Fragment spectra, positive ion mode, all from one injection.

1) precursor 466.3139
INTENSE (over 50%) at m/z 319.242 [C24H31+], 337.252 [C24H33O+], 412.284 [C26H38NO3+ (loss of 3 H2O)].
MODERATE (15 to 50%) at m/z 158.083 [C7H12NO3+], 199.149 [C15H19+], 209.133 [C16H17+], 213.165 [C16H21+], 225.164 [C17H21+], 227.144 [C16H19O+], 227.180 [C17H23+], 320.245, 338.256, 413.287.
FAINT (up to 15%) at m/z 159.119 [C12H15+].
Call: C26H43NO6, seen as [M+H]+. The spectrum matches glycocholic acid, C1(O)CCC2(C)C(C1)CC(O)C1C2CC(O)C2(C)C(C(C)CCC(=O)NCC(=O)O)CCC12 (MSI level 2). (Steroids and steroid derivatives). Eluted at 9.9 min.

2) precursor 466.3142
INTENSE (over 50%) at m/z 209.133 [C16H17+], 227.143 [C16H19O+], 319.241 [C24H31+], 337.252 [C24H33O+], 412.284 [C26H38NO3+ (loss of 3 H2O)].
MODERATE (15 to 50%) at m/z 158.083 [C7H12NO3+], 199.149 [C15H19+], 211.148 [C16H19+], 213.164 [C16H21+], 225.163 [C17H21+], 227.180, 320.246, 338.256, 413.287.
Call: Tentative: glycocholic acid (C26H43NO6, [M+H]+), CC(CCC(=O)NCC(=O)O)C1CCC2C3C(O)CC4CC(O)CCC4(C)C3CC(O)C12C, or a close isomer. Belongs to Lipids and lipid-like molecules / Steroids and steroid derivatives. Eluted at 9.9 min.

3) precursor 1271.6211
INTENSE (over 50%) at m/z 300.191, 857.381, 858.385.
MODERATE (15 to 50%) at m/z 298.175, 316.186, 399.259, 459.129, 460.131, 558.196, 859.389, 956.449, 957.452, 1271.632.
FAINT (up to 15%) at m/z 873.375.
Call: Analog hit: Actinomycin D-CD | CCC(C)C1NC(=O)C(NC(=O)c2cccc3oc4c(C)c(=O)c(N)c(C(=O)NC5C(=O)NC(C(C)C)C(=O)N6CCCC6C(=O)N(C)CC(=O)N(C)C(C(C)C)C(=O)OC5C)c-4nc23)C(C)OC(=O)C(C(C)C)N(C)C(=O)CN(C)C(=O)C2CCCN2C1=O | [M+H]+ | delta +15.9949 | +O. So [M+H]+ of C62H86N12O17. Most simply an extra oxygen (hydroxylated or oxidized form), position undetermined. The scaffold is a hypothesis. Eluted at 10.4 min.

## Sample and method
Organism: Streptomyces
Mass spectrometer: Bruker maXis ESI Quadrupole TOF
This injection: material: agar culture extract; extract: methanol, solid phase extraction; medium: YPM agar
Tags: Streptomyces, Insect-associated
